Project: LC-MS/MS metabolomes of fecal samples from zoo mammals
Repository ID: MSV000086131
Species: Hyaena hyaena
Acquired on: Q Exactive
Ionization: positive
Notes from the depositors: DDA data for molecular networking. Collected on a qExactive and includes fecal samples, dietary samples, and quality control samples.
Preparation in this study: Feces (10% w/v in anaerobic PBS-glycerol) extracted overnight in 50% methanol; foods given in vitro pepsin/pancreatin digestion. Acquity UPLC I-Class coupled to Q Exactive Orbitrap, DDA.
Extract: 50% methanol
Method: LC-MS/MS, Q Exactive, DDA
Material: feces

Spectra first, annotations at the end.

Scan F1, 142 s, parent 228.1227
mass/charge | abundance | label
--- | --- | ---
74.0236 | 114 | C2H4NO2+
80.0494 | 17 | 
93.0698 | 15 | 
95.0853 | 11 | 
105.0698 | 33 | 
109.0648 | 20 | 
119.0855 | 67 | C9H11+
128.0704 | 26 | 
133.0648 | 12 | 
136.1119 | 26 | 
137.0960 | 30 | 
147.0803 | 64 | C10H11O+ loss of CH7NO3
151.0752 | 16 | 
164.1069 | 536 | C10H14NO+ loss of CH2O2 + H2O
165.0909 | 45 | C10H13O2+ loss of CH5NO2
175.0752 | 42 | C11H11O2+ loss of 2 H2O + NH3
182.1174 | 999 | C10H16NO2+ loss of CH2O2
192.1016 | 31 | 
193.0857 | 31 | 
200.1277 | 19 | 
210.1122 | 216 | C11H16NO3+ loss of H2O
228.1227 | 953 | C11H18NO4+ precursor
Scan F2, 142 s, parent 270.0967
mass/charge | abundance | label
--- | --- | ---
55.0546 | 61 | C4H7+
68.0496 | 27 | C4H6N+
82.0651 | 19 | C5H8N+
83.0491 | 114 | C5H7O+
84.0808 | 100 | C5H10N+
101.0597 | 154 | C5H9O2+
110.0597 | 13 | 
120.0808 | 36 | C8H10N+
124.0393 | 446 | C6H6NO2+
130.0864 | 74 | C6H12NO2+
132.0808 | 26 | C9H10N+
138.0552 | 76 | C7H8NO2+
142.0500 | 72 | C6H8NO3+
149.0123 | 70 | 
150.0916 | 40 | C9H12NO+
154.0497 | 43 | C7H8NO3+
162.0914 | 223 | C10H12NO+
163.0945 | 28 | 
177.0067 | 78 | 
178.0860 | 40 | C10H12NO2+ loss of C2H4O4
180.0659 | 37 | C9H10NO3+ loss of C3H6O3
180.1015 | 69 | C10H14NO2+ loss of C2H2O4
194.0820 | 38 | C10H12NO3+ loss of C2H4O3
196.0965 | 27 | C10H14NO3+ loss of C2H2O3
205.0971 | 42 | 
206.0814 | 59 | C11H12NO3+ loss of CH2O2 + H2O
208.0969 | 52 | C11H14NO3+ loss of CH2O3
223.1078 | 88 | 
224.0916 | 413 | C11H14NO4+ loss of CH2O2
226.1073 | 308 | C11H16NO4+ loss of CO2
229.0177 | 21 | 
240.0864 | 45 | C11H14NO5+ loss of CH2O
246.9792 | 33 | 
251.1026 | 45 | 
252.0860 | 180 | C12H14NO5+ loss of H2O
270.0966 | 999 | C12H16NO6+ precursor
Scan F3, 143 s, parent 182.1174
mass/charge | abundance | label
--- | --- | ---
57.0339 | 24 | C3H5O+
59.0495 | 20 | C3H7O+
71.0492 | 28 | C4H7O+
72.9371 | 34 | 
79.0540 | 17 | 
80.0495 | 31 | C5H6N+
82.0653 | 14 | 
89.0597 | 30 | 
90.9478 | 12 | 
91.0542 | 50 | C7H7+ loss of C3H9NO2
93.0699 | 33 | C7H9+ loss of C3H7NO2
96.0806 | 14 | 
97.0648 | 16 | 
105.0699 | 111 | C8H9+ loss of C2H7NO2
113.9637 | 207 | 
119.0855 | 147 | C9H11+ loss of CH5NO2
121.1011 | 18 | C9H13+ loss of CH3NO2
122.0965 | 22 | C8H12N+ loss of C2H4O2
129.0698 | 28 | C10H9+ loss of 2 H2O + NH3
131.9742 | 62 | 
135.0809 | 15 | 
136.0757 | 50 | C8H10NO+ loss of C2H6O
136.1122 | 83 | C9H14N+ loss of CH2O2
137.0964 | 14 | 
141.9213 | 26 | 
141.9586 | 71 | 
145.0078 | 14 | 
146.0963 | 24 | C10H12N+ loss of 2 H2O
147.0805 | 70 | C10H11O+ loss of H2O + NH3
159.9316 | 14 | 
159.9692 | 53 | 
163.0180 | 33 | 
164.0705 | 28 | 
164.1071 | 450 | C10H14NO+ loss of H2O
165.0913 | 30 | C10H13O2+ loss of NH3
182.1175 | 999 | C10H16NO2+ precursor
Scan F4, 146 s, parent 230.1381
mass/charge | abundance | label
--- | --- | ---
166.1226 | 268 | C10H16NO+ loss of CH2O2 + H2O
184.1331 | 773 | C10H18NO2+ loss of CH2O2
194.1174 | 126 | C11H16NO2+ loss of 2 H2O
212.1282 | 21 | 
230.1385 | 999 | C11H20NO4+ precursor
Scan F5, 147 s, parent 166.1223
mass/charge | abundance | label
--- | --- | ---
56.0499 | 20 | C3H6N+
67.0543 | 12 | C5H7+ loss of C5H9NO
68.0496 | 27 | C4H6N+ loss of C6H10O
70.0652 | 6 | C4H8N+ loss of C6H8O
79.0542 | 21 | C6H7+ loss of C4H9NO
80.0494 | 35 | C5H6N+ loss of C5H10O
81.0699 | 11 | C6H9+ loss of C4H7NO
82.0652 | 19 | C5H8N+ loss of C5H8O
84.0112 | 6 | 
84.9598 | 57 | 
91.0544 | 7 | C7H7+ loss of C3H9NO
92.0494 | 39 | C6H6N+ loss of C4H10O
93.0699 | 35 | C7H9+ loss of C3H7NO
95.0855 | 11 | C7H11+ loss of C3H5NO
96.0809 | 19 | C6H10N+ loss of C4H6O
102.0218 | 17 | 
105.0698 | 12 | C8H9+ loss of C2H7NO
106.0651 | 42 | C7H8N+ loss of C3H8O
107.0857 | 6 | C8H11+ loss of C2H5NO
110.0964 | 14 | C7H12N+ loss of C3H4O
119.0857 | 13 | C9H11+ loss of CH5NO
120.0809 | 155 | C8H10N+ loss of C2H6O
121.1014 | 20 | C9H13+ loss of CH3NO
122.0965 | 68 | C8H12N+ loss of C2H4O
123.0806 | 5 | 
125.9535 | 14 | 
131.0857 | 32 | C10H11+ loss of H2O + NH3
133.0884 | 12 | 
137.0963 | 6 | C9H13O+ loss of CH3N
138.1278 | 53 | C9H16N+ loss of CO
148.1121 | 102 | C10H14N+ loss of H2O
164.1077 | 14 | 
166.1227 | 999 | C10H16NO+ precursor

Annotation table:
F1 (228.1227): Ion C11H18NO4+, likely [M+H]+ of C11H17NO4; structure open.
F2 (270.0967): Ion C12H16NO6+, likely [M+H]+ of C12H15NO6; structure open.
Ranked candidates for C12H15NO6 [M+H]+: O=C(O)CC12OC3C=CCOC3C1CNC2C(=O)O, p=0.08; O=Cc1ccc(CO)n1C(CCCC(=O)O)C(=O)O (in silico), p=0.05; none of these, p=0.87
F3 (182.1174): Composition C10H16NO2+; not identified further.
Ranked candidates for C10H15NO2 [M+H]+: Etilefrine, CCNCC(O)c1cccc(O)c1, p=0.10; 10-hydroxy-3-azatricyclo[6.2.1.02,7]undecan-4-one, O=C1CCC2C3CC(O)C(C3)C2N1, p=0.05; none of these, p=0.85
F4 (230.1381): Ion C11H20NO4+, likely [M+H]+ of C11H19NO4; structure open.
Ranked candidates for C11H19NO4 [M+H]+: 1-(5-carboxypentyl)pyrrolidine-2-carboxylic acid, O=C(O)CCCCCN1CCCC1C(=O)O, p=0.24; CC(C)CC(C(=O)O)N1CCCC1C(=O)O, p=0.13; O=C(O)CCCC(NC1CCCC1)C(=O)O, p=0.05; C=CCCCNC(CCCC(=O)O)C(=O)O (in silico), p=0.03; none of these, p=0.55
F5 (166.1223): Ion formula probably C10H16NO+.
